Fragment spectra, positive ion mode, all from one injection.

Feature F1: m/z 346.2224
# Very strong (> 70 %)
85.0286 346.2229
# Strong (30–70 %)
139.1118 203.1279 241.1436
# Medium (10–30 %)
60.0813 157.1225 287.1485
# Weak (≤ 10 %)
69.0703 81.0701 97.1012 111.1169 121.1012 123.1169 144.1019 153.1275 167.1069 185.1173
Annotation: Fragments are those of a acylcarnitine. Mass fits CAR 10:1;O2, C17H31NO6, as [M+H]+. Only the carbons, unsaturation and extra oxygens of the chain are known. It comes off at 2.6 min.
Assigned peaks: 60.0813 = C3H10N+ | 69.0703 = C5H9+ | 81.0701 = C6H9+ | 85.0286 = C4H5O2+ | 97.1012 = C7H13+ | 111.1169 = C8H15+ | 121.1012 = C9H13+ | 123.1169 = C9H15+ | 139.1118 = C9H15O+ | 144.1019 = C7H14NO2+ | 153.1275 = C10H17O+ | 157.1225 = C9H17O2+ | 167.1069 = C10H15O2+ | 185.1173 = C10H17O3+ | 203.1279 = C10H19O4+ | 241.1436 = C13H21O4+ | 287.1485 = C14H23O6+ (loss of C3H9N) | 346.2229 = precursor

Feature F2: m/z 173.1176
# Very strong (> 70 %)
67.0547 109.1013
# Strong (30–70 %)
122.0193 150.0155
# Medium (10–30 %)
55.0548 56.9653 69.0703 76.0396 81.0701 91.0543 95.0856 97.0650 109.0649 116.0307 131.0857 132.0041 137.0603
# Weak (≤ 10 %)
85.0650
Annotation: Likely formula C9H16O3 ([M+H]+, ion C9H17O3+). It comes off at 2.5 min.
Assigned peaks: 55.0548 = C4H7+ | 67.0547 = C5H7+ | 69.0703 = C5H9+ | 81.0701 = C6H9+ (loss of C3H8O3) | 85.0650 = C5H9O+ (loss of C4H8O2) | 91.0543 = C7H7+ (loss of C2H10O3) | 95.0856 = C7H11+ (loss of C2H6O3) | 97.0650 = C6H9O+ (loss of C3H8O2) | 109.0649 = C7H9O+ (loss of C2H8O2) | 109.1013 = C8H13+ (loss of CH2O2 + H2O)

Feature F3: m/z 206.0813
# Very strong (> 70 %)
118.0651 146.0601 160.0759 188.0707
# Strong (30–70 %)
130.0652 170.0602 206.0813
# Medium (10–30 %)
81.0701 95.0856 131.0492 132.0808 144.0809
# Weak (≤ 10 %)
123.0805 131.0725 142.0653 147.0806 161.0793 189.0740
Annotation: Level 2: Indolelactic acid | C11H11NO3 | [M+H]+ | O=C(O)C(O)Cc1c[nH]c2ccccc12 Regioisomers cannot be ruled out by MS2. Belongs to Organoheterocyclic compounds > Indoles and derivatives. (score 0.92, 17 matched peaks). It comes off at 2.5 min.
Assigned peaks: 118.0651 = C8H8N+ from *c1c[nH]c2ccccc12 | 130.0652 = C9H8N+ indolylmethyl (quinolinium) | 132.0808 = C9H10N+ from *Cc1c[nH]c2ccccc12 | 142.0653 = C10H8N+ (loss of CH2O2 + H2O) | 144.0809 = C10H10N+ (loss of CH2O3) | 146.0601 = C9H8NO+ (loss of C2H4O2) | 160.0759 = C10H10NO+ (loss of CH2O2) | 170.0602 = C11H8NO+ (loss of 2 H2O) | 188.0707 = C11H10NO2+ (loss of H2O) | 206.0813 = precursor

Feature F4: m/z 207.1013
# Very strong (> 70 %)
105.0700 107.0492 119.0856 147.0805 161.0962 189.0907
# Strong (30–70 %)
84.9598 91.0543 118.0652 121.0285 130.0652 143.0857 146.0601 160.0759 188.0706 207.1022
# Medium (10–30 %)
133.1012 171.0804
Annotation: Ion formula C12H15O3+; adduct and structure open. It comes off at 2.5 min.
Assigned peaks: 91.0543 = C7H7+ | 105.0700 = C8H9+ | 107.0492 = C7H7O+ | 119.0856 = C9H11+ (loss of C3H4O3) | 121.0285 = C7H5O2+ (loss of C5H10O) | 133.1012 = C10H13+ (loss of C2H2O3) | 143.0857 = C11H11+ (loss of CH2O2 + H2O) | 147.0805 = C10H11O+ (loss of C2H4O2) | 161.0962 = C11H13O+ (loss of CH2O2) | 171.0804 = C12H11O+ (loss of 2 H2O) | 189.0907 = C12H13O2+ (loss of H2O) | 207.1022 = precursor

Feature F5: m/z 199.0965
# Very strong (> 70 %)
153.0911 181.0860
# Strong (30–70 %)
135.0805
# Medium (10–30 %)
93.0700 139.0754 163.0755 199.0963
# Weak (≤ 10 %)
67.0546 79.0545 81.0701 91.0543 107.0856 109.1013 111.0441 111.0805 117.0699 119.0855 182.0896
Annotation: Likely formula C10H14O4 ([M+H]+, ion C10H15O4+). It comes off at 2.6 min.
Assigned peaks: 67.0546 = C5H7+ | 79.0545 = C6H7+ | 91.0543 = C7H7+ | 93.0700 = C7H9+ | 107.0856 = C8H11+ (loss of C2H4O4) | 109.1013 = C8H13+ (loss of C2H2O4) | 111.0805 = C7H11O+ (loss of C3H4O3) | 117.0699 = C9H9+ (loss of CH6O4) | 119.0855 = C9H11+ (loss of CH4O4) | 135.0805 = C9H11O+ (loss of CH2O2 + H2O) | 139.0754 = C8H11O2+ (loss of C2H4O2) | 153.0911 = C9H13O2+ (loss of CH2O2) | 163.0755 = C10H11O2+ (loss of 2 H2O) | 181.0860 = C10H13O3+ (loss of H2O) | 199.0963 = precursor

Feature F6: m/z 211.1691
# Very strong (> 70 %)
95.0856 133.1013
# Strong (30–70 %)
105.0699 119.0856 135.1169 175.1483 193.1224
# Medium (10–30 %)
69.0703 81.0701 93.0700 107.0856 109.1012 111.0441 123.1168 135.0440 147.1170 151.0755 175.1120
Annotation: Likely formula C13H22O2 ([M+H]+, ion C13H23O2+). It comes off at 2.4 min.
Assigned peaks: 69.0703 = C5H9+ | 81.0701 = C6H9+ | 93.0700 = C7H9+ | 95.0856 = C7H11+ | 105.0699 = C8H9+ | 107.0856 = C8H11+ | 109.1012 = C8H13+ | 111.0441 = C6H7O2+ | 123.1168 = C9H15+ (loss of C4H8O2) | 133.1013 = C10H13+ (loss of C3H10O2) | 135.1169 = C10H15+ (loss of C3H8O2) | 147.1170 = C11H15+ (loss of C2H8O2) | 175.1483 = C13H19+ (loss of 2 H2O)

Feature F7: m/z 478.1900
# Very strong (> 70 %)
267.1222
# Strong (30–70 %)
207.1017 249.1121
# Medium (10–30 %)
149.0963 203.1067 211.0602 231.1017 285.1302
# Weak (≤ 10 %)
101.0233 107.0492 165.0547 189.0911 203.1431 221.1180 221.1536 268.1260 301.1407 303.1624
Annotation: Likely formula C20H28O12 ([M+NH4]+, ion C20H32NO12+). It comes off at 2.6 min.
Assigned peaks: 101.0233 = C4H5O3+ | 107.0492 = C7H7O+ | 149.0963 = C10H13O+ | 165.0547 = C9H9O3+ | 189.0911 = C12H13O2+ | 203.1067 = C13H15O2+ | 203.1431 = C14H19O+ | 207.1017 = C12H15O3+ | 211.0602 = C10H11O5+ | 221.1180 = C13H17O3+ | 221.1536 = C14H21O2+ | 231.1017 = C14H15O3+ | 249.1121 = C14H17O4+ | 267.1222 = C14H19O5+

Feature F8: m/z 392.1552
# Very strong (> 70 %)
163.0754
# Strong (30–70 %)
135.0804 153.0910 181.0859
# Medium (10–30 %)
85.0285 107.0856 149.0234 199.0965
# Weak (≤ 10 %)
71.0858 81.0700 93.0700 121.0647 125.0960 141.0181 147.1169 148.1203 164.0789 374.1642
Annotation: Likely formula C16H22O10 ([M+NH4]+, ion C16H26NO10+). It comes off at 2.4 min.
Chance of each structure for C16H22O10 [M+NH4]+: 0.13 CC(=CC1C(C(=O)OC2OC(C(=O)O)C(O)C(O)C2O)C1(C)C)C(=O)O | 0.87 none of these
Assigned peaks: 81.0700 = C6H9+ | 85.0285 = C4H5O2+ | 93.0700 = C7H9+ | 107.0856 = C8H11+ | 121.0647 = C8H9O+ | 125.0960 = C8H13O+ | 135.0804 = C9H11O+ | 141.0181 = C6H5O4+ | 147.1169 = C11H15+ | 149.0234 = C8H5O3+ | 153.0910 = C9H13O2+ | 163.0754 = C10H11O2+ | 181.0859 = C10H13O3+ | 199.0965 = C10H15O4+

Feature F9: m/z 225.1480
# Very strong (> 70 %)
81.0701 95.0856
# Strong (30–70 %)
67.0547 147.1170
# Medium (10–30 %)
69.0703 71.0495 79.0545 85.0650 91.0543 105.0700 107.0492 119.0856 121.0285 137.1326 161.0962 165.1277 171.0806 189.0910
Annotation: Ion formula C13H21O3+; adduct and structure open. It comes off at 2.5 min.
Assigned peaks: 67.0547 = C5H7+ | 69.0703 = C5H9+ | 71.0495 = C4H7O+ | 79.0545 = C6H7+ | 81.0701 = C6H9+ | 85.0650 = C5H9O+ | 91.0543 = C7H7+ | 95.0856 = C7H11+ | 105.0700 = C8H9+ | 107.0492 = C7H7O+ | 119.0856 = C9H11+ | 121.0285 = C7H5O2+ | 137.1326 = C10H17+ (loss of C3H4O3) | 147.1170 = C11H15+ (loss of C2H6O3) | 161.0962 = C11H13O+ (loss of C2H8O2) | 165.1277 = C11H17O+ (loss of C2H4O2)

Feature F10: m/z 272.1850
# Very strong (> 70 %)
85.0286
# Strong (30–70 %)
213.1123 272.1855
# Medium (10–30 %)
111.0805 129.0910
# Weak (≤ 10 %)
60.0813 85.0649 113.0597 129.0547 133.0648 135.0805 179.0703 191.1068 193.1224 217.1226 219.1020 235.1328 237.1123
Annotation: acylcarnitine; CAR 7:1; C14H25NO4; [M+H]+. The chain is known only by its carbons and double bonds. It comes off at 2.6 min.
Assigned peaks: 60.0813 = C3H10N+ | 85.0286 = C4H5O2+ | 85.0649 = C5H9O+ | 111.0805 = C7H11O+ | 113.0597 = C6H9O2+ | 129.0910 = C7H13O2+ | 133.0648 = C9H9O+ | 191.1068 = C12H15O2+ (loss of C2H11NO2) | 193.1224 = C12H17O2+ (loss of C2H9NO2) | 213.1123 = C11H17O4+ (loss of C3H9N) | 272.1855 = precursor

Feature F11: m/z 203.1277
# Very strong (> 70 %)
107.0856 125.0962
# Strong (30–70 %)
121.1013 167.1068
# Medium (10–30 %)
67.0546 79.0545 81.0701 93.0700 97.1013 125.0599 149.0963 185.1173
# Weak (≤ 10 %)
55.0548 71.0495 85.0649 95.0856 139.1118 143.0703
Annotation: Likely formula C10H18O4 ([M+H]+, ion C10H19O4+). It comes off at 2.5 min.
Assigned peaks: 55.0548 = C4H7+ | 67.0546 = C5H7+ | 71.0495 = C4H7O+ | 79.0545 = C6H7+ | 81.0701 = C6H9+ | 85.0649 = C5H9O+ | 93.0700 = C7H9+ | 95.0856 = C7H11+ | 97.1013 = C7H13+ | 107.0856 = C8H11+ (loss of C2H8O4) | 121.1013 = C9H13+ (loss of CH6O4) | 125.0599 = C7H9O2+ (loss of C3H10O2) | 125.0962 = C8H13O+ (loss of C2H6O3) | 139.1118 = C9H15O+ (loss of CH2O2 + H2O) | 143.0703 = C7H11O3+ (loss of C3H8O) | 149.0963 = C10H13O+ (loss of 3 H2O) | 167.1068 = C10H15O2+ (loss of 2 H2O) | 185.1173 = C10H17O3+ (loss of H2O)

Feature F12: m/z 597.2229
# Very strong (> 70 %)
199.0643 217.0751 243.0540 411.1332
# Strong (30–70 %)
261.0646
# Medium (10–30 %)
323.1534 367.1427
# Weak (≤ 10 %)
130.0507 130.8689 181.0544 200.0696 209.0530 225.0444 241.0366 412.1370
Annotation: Not annotated. It comes off at 2.4 min.

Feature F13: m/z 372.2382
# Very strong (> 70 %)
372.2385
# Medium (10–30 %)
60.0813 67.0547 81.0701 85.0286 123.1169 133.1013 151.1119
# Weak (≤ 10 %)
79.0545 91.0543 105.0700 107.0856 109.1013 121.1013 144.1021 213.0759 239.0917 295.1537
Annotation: Fragments are those of a acylcarnitine. Mass fits CAR 12:2;O2, C19H33NO6, as [M+H]+. Only the carbons, unsaturation and extra oxygens of the chain are known. It comes off at 2.6 min.
Assigned peaks: 60.0813 = C3H10N+ | 67.0547 = C5H7+ | 79.0545 = C6H7+ | 81.0701 = C6H9+ | 85.0286 = C4H5O2+ | 91.0543 = C7H7+ | 105.0700 = C8H9+ | 107.0856 = C8H11+ | 109.1013 = C8H13+ | 121.1013 = C9H13+ | 123.1169 = C9H15+ | 133.1013 = C10H13+ | 144.1021 = C7H14NO2+ | 151.1119 = C10H15O+ | 213.0759 = C10H13O5+ | 295.1537 = C16H23O5+ (loss of C3H11NO) | 372.2385 = precursor

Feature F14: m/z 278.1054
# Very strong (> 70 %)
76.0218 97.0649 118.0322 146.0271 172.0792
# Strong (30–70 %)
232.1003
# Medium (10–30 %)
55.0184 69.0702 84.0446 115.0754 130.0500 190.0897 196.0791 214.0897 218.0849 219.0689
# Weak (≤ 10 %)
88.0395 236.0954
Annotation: Likely formula C11H19NO5S ([M+H]+, ion C11H20NO5S+). Likely class: Carboxylic acids and derivatives. It comes off at 2.5 min.
Chance of each structure for C11H19NO5S [M+H]+: 0.12 6-(2-acetamido-2-carboxyethyl)sulfanylhexanoic acid, CC(=O)NC(CSCCCCCC(=O)O)C(=O)O | 0.12 CCCC(CC(=O)O)SCC(NC(C)=O)C(=O)O (in silico) | 0.76 none of these
Assigned peaks: 55.0184 = C3H3O+ | 69.0702 = C5H9+ | 76.0218 = C2H6NS+ | 84.0446 = C4H6NO+ | 88.0395 = C3H6NO2+ | 97.0649 = C6H9O+ | 115.0754 = C6H11O2+ | 118.0322 = C4H8NOS+ | 130.0500 = C5H8NO3+ | 146.0271 = C5H8NO2S+ | 172.0792 = C8H14NOS+ | 190.0897 = C8H16NO2S+ (loss of C3H4O3) | 196.0791 = C10H14NOS+ (loss of CH6O4) | 214.0897 = C10H16NO2S+ (loss of CH2O2 + H2O) | 218.0849 = C9H16NO3S+ (loss of C2H4O2) | 219.0689 = C9H15O4S+ (loss of C2H5NO) | 232.1003 = C10H18NO3S+ (loss of CH2O2) | 236.0954 = C9H18NO4S+ (loss of C2H2O)

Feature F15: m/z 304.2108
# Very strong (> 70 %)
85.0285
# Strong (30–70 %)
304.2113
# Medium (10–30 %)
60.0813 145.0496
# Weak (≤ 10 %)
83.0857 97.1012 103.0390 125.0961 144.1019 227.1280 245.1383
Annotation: Lipid: CAR 8:0;O (C15H29NO5, [M+H]+). Only the carbons, unsaturation and extra oxygens of the chain are known. It comes off at 2.5 min.
Assigned peaks: 60.0813 = C3H10N+ | 85.0285 = C4H5O2+ | 97.1012 = C7H13+ | 103.0390 = C4H7O3+ | 125.0961 = C8H13O+ | 145.0496 = C6H9O4+ | 227.1280 = C12H19O4+ (loss of C3H11NO) | 304.2113 = precursor

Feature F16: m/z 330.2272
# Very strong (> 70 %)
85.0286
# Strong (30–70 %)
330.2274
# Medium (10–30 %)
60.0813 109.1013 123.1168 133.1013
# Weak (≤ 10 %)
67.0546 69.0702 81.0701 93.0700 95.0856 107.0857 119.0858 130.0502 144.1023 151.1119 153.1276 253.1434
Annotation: [M+H]+ of CAR 10:1;O, C17H31NO5 (rule-based lipid annotation). It comes off at 2.5 min.
Assigned peaks: 60.0813 = C3H10N+ | 67.0546 = C5H7+ | 81.0701 = C6H9+ | 85.0286 = C4H5O2+ | 107.0857 = C8H11+ | 109.1013 = C8H13+ | 123.1168 = C9H15+ | 133.1013 = C10H13+ | 151.1119 = C10H15O+ | 253.1434 = C14H21O4+ (loss of C3H11NO) | 330.2274 = precursor

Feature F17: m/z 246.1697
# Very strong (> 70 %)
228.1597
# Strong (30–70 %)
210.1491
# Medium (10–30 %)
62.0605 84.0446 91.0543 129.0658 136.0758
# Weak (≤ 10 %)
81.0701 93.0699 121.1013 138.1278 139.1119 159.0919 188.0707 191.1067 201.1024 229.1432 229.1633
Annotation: Ion formula C12H24NO4+; adduct and structure open. It comes off at 2.6 min.
Assigned peaks: 62.0605 = C2H8NO+ | 84.0446 = C4H6NO+ | 91.0543 = C7H7+ | 121.1013 = C9H13+ | 138.1278 = C9H16N+ | 210.1491 = C12H20NO2+ (loss of 2 H2O) | 228.1597 = C12H22NO3+ (loss of H2O) | 229.1432 = C12H21O4+ (loss of NH3)

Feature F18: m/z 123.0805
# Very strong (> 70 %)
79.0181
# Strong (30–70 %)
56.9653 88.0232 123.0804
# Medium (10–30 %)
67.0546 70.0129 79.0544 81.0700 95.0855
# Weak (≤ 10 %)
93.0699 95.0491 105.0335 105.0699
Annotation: Likely formula C8H10O ([M+H]+, ion C8H11O+). It comes off at 2.4 min.
Assigned peaks: 67.0546 = C5H7+ (loss of C3H4O) | 79.0181 = C5H3O+ (loss of C3H8) | 79.0544 = C6H7+ (loss of C2H4O) | 81.0700 = C6H9+ (loss of C2H2O) | 95.0491 = C6H7O+ (loss of C2H4) | 95.0855 = C7H11+ (loss of CO) | 123.0804 = precursor

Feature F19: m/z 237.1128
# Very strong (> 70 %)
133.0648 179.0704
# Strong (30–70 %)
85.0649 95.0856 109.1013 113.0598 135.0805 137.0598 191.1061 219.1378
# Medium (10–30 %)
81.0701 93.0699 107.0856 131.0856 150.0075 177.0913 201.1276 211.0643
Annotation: Likely formula C13H16O4 ([M+H]+, ion C13H17O4+). It comes off at 2.6 min.
Assigned peaks: 81.0701 = C6H9+ | 85.0649 = C5H9O+ | 93.0699 = C7H9+ | 95.0856 = C7H11+ | 107.0856 = C8H11+ | 109.1013 = C8H13+ | 113.0598 = C6H9O2+ | 131.0856 = C10H11+ | 133.0648 = C9H9O+ | 135.0805 = C9H11O+ | 137.0598 = C8H9O2+ | 177.0913 = C11H13O2+ (loss of C2H4O2) | 179.0704 = C10H11O3+ (loss of C3H6O) | 191.1061 = C12H15O2+ (loss of CH2O2)

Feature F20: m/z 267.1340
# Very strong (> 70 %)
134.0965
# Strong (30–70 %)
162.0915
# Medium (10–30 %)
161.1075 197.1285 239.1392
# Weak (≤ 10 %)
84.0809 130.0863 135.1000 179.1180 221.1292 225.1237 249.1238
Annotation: Likely formula C13H18N2O4 ([M+H]+, ion C13H19N2O4+). Likely class: Carboxylic acids and derivatives. It comes off at 2.6 min.
Chance of each structure for C13H18N2O4 [M+H]+: 0.19 CC(=O)NC(CCCCn1cccc1C=O)C(=O)O (in silico) | 0.81 none of these
Assigned peaks: 134.0965 = C9H12N+ | 161.1075 = C10H13N2+ | 162.0915 = C10H12NO+ | 197.1285 = C10H17N2O2+ (loss of C3H2O2) | 225.1237 = C11H17N2O3+ (loss of C2H2O) | 239.1392 = C12H19N2O3+ (loss of CO)

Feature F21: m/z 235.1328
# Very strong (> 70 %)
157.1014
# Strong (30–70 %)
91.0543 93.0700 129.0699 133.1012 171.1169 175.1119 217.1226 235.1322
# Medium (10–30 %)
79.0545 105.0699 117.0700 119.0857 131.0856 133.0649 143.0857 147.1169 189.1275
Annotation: Ion formula C14H19O3+; adduct and structure open. It comes off at 2.6 min.
Assigned peaks: 79.0545 = C6H7+ | 91.0543 = C7H7+ | 93.0700 = C7H9+ | 105.0699 = C8H9+ | 117.0700 = C9H9+ | 119.0857 = C9H11+ | 129.0699 = C10H9+ | 131.0856 = C10H11+ | 133.0649 = C9H9O+ | 133.1012 = C10H13+ | 143.0857 = C11H11+ (loss of C3H8O3) | 147.1169 = C11H15+ (loss of C3H4O3) | 157.1014 = C12H13+ (loss of C2H6O3) | 171.1169 = C13H15+ (loss of CH2O2 + H2O) | 175.1119 = C12H15O+ (loss of C2H4O2) | 189.1275 = C13H17O+ (loss of CH2O2) | 217.1226 = C14H17O2+ (loss of H2O) | 235.1322 = precursor

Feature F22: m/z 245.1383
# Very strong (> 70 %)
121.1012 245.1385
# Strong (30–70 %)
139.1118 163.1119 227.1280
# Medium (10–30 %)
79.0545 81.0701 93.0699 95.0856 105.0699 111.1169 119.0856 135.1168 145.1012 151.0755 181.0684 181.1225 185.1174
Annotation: Likely formula C12H20O5 ([M+H]+, ion C12H21O5+). It comes off at 2.4 min.
Chance of each structure for C12H20O5 [M+H]+: 0.09 Pandangolide 1a, CC1CCCCCC(O)C(=O)C(O)CC(=O)O1 | 0.05 6-[5-(carboxymethyl)oxolan-2-yl]hexanoic acid, O=C(O)CCCCCC1CCC(CC(=O)O)O1 | 0.03 O=C(O)CCCCCCCC1OC(=O)CC1O | 0.83 none of these
Assigned peaks: 79.0545 = C6H7+ | 81.0701 = C6H9+ | 93.0699 = C7H9+ | 95.0856 = C7H11+ | 105.0699 = C8H9+ | 111.1169 = C8H15+ | 119.0856 = C9H11+ | 121.1012 = C9H13+ | 135.1168 = C10H15+ | 139.1118 = C9H15O+ | 145.1012 = C11H13+ | 151.0755 = C9H11O2+ (loss of C3H10O3) | 163.1119 = C11H15O+ (loss of CH6O4) | 181.1225 = C11H17O2+ (loss of CH2O2 + H2O) | 185.1174 = C10H17O3+ (loss of C2H4O2) | 227.1280 = C12H19O4+ (loss of H2O) | 245.1385 = precursor

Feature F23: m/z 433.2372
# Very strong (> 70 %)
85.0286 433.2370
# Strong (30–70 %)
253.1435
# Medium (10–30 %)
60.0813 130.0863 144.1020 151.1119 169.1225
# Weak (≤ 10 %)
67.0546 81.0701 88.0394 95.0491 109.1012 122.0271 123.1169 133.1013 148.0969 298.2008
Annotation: Likely formula C20H36N2O6S ([M+H]+, ion C20H37N2O6S+). It comes off at 2.6 min.
Chance of each structure for C20H36N2O6S [M+H]+: 0.14 CCCCCC=CC(CC(=O)OC(CC(=O)[O-])C[N+](C)(C)C)SCC(N)C(=O)O (in silico) | 0.03 CCCCCC=CC(CC(=O)OC(CCC(=O)[O-])[N+](C)(C)C)SCC(N)C(=O)O (in silico) | 0.83 none of these
Assigned peaks: 60.0813 = C3H10N+ | 67.0546 = C5H7+ | 81.0701 = C6H9+ | 85.0286 = C4H5O2+ | 88.0394 = C3H6NO2+ | 109.1012 = C8H13+ | 122.0271 = C3H8NO2S+ | 123.1169 = C9H15+ | 130.0863 = C6H12NO2+ | 133.1013 = C10H13+ | 144.1020 = C7H14NO2+ | 148.0969 = C6H14NO3+ | 151.1119 = C10H15O+ | 169.1225 = C10H17O2+ | 253.1435 = C14H21O4+ | 298.2008 = C16H28NO4+ | 433.2370 = precursor

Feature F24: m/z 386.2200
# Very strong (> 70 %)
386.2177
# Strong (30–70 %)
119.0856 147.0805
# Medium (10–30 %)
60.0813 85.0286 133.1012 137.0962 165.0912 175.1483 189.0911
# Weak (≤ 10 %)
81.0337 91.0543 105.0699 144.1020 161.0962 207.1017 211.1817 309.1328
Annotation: Likely formula C19H31NO7 ([M+H]+, ion C19H32NO7+). Likely class: Fatty Acyls. It comes off at 2.4 min.
Assigned peaks: 60.0813 = C3H10N+ | 81.0337 = C5H5O+ | 85.0286 = C4H5O2+ | 91.0543 = C7H7+ | 105.0699 = C8H9+ | 119.0856 = C9H11+ | 133.1012 = C10H13+ | 137.0962 = C9H13O+ | 144.1020 = C7H14NO2+ | 147.0805 = C10H11O+ | 161.0962 = C11H13O+ | 165.0912 = C10H13O2+ | 175.1483 = C13H19+ | 189.0911 = C12H13O2+ | 207.1017 = C12H15O3+ | 309.1328 = C16H21O6+ (loss of C3H11NO) | 386.2177 = precursor

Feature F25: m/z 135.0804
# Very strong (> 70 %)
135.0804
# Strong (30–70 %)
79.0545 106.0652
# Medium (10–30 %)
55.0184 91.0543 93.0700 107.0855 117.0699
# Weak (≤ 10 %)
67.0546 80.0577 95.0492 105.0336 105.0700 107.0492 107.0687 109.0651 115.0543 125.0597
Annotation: Ion formula C9H11O+; adduct and structure open. It comes off at 2.6 min.
Assigned peaks: 55.0184 = C3H3O+ (loss of C6H8) | 79.0545 = C6H7+ (loss of C3H4O) | 91.0543 = C7H7+ (loss of C2H4O) | 93.0700 = C7H9+ (loss of C2H2O) | 95.0492 = C6H7O+ (loss of C3H4) | 105.0336 = C7H5O+ (loss of C2H6) | 105.0700 = C8H9+ (loss of CH2O) | 107.0492 = C7H7O+ (loss of C2H4) | 107.0855 = C8H11+ (loss of CO) | 117.0699 = C9H9+ (loss of H2O) | 135.0804 = precursor

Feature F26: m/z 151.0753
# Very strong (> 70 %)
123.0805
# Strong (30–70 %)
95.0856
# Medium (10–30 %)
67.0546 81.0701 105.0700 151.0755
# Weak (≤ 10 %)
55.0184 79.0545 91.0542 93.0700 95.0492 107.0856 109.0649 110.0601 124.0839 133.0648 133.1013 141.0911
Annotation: Ion formula C9H11O2+; adduct and structure open. It comes off at 2.5 min.
Chance of each structure for C9H12O3 [M+H-H2O]+: 0.12 4-(cyclopenten-1-yl)-4-oxobutanoic acid, O=C(O)CCC(=O)C1=CCCC1 | 0.08 3-(4-oxocyclohex-2-en-1-yl)propanoic acid, O=C(O)CCC1C=CC(=O)CC1 | 0.80 none of these
Assigned peaks: 67.0546 = C5H7+ (loss of C4H4O2) | 79.0545 = C6H7+ (loss of C3H4O2) | 81.0701 = C6H9+ (loss of C3H2O2) | 93.0700 = C7H9+ (loss of C2H2O2) | 95.0492 = C6H7O+ (loss of C3H4O) | 95.0856 = C7H11+ (loss of C2O2) | 105.0700 = C8H9+ (loss of CH2O2) | 107.0856 = C8H11+ (loss of CO2) | 109.0649 = C7H9O+ (loss of C2H2O) | 123.0805 = C8H11O+ (loss of CO) | 133.0648 = C9H9O+ (loss of H2O) | 151.0755 = precursor

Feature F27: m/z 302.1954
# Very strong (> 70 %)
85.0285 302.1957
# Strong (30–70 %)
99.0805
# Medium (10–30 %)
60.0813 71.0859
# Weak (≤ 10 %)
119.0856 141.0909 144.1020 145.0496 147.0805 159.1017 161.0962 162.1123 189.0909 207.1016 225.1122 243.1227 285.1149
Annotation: Fragments are those of a acylcarnitine. Mass fits CAR 8:1;O, C15H27NO5, as [M+H]+. It comes off at 2.6 min.
Assigned peaks: 60.0813 = C3H10N+ | 71.0859 = C5H11+ | 85.0285 = C4H5O2+ | 99.0805 = C6H11O+ | 119.0856 = C9H11+ | 141.0909 = C8H13O2+ | 144.1020 = C7H14NO2+ | 145.0496 = C6H9O4+ | 147.0805 = C10H11O+ | 159.1017 = C8H15O3+ | 161.0962 = C11H13O+ | 162.1123 = C7H16NO3+ | 189.0909 = C12H13O2+ | 207.1016 = C12H15O3+ (loss of C3H13NO2) | 243.1227 = C12H19O5+ (loss of C3H9N) | 302.1957 = precursor

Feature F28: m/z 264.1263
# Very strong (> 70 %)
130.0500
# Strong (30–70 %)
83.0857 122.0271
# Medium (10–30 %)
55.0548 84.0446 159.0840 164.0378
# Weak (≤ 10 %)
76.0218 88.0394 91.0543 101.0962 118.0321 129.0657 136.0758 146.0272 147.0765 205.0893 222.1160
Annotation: Likely formula C11H21NO4S ([M+H]+, ion C11H22NO4S+). Likely class: Carboxylic acids and derivatives. It comes off at 2.5 min.
Assigned peaks: 55.0548 = C4H7+ | 76.0218 = C2H6NS+ | 83.0857 = C6H11+ | 84.0446 = C4H6NO+ | 88.0394 = C3H6NO2+ | 91.0543 = C7H7+ | 118.0321 = C4H8NOS+ | 122.0271 = C3H8NO2S+ | 130.0500 = C5H8NO3+ | 136.0758 = C8H10NO+ | 146.0272 = C5H8NO2S+ | 159.0840 = C8H15OS+ | 164.0378 = C5H10NO3S+ | 205.0893 = C9H17O3S+ (loss of C2H5NO)

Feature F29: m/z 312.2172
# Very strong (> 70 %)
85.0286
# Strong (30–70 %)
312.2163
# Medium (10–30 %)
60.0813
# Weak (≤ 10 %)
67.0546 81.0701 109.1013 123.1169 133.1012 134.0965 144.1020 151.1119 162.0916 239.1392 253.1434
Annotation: Lipid: CAR 10:2 (C17H29NO4, [M+H]+). The chain is known only by its carbons and double bonds. It comes off at 2.5 min.
Assigned peaks: 60.0813 = C3H10N+ | 85.0286 = C4H5O2+ | 109.1013 = C8H13+ | 134.0965 = C9H12N+ | 253.1434 = C14H21O4+ (loss of C3H9N) | 312.2163 = precursor

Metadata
Source: Homo sapiens
Instrument: Q Exactive
Extract: methanol
Clinical group: healthy
Method: C18 positive ESI, Q Exactive
Material: urine
Data set: Amerindians UrbanizationGradient
Keywords: feces, urine, skin, urban
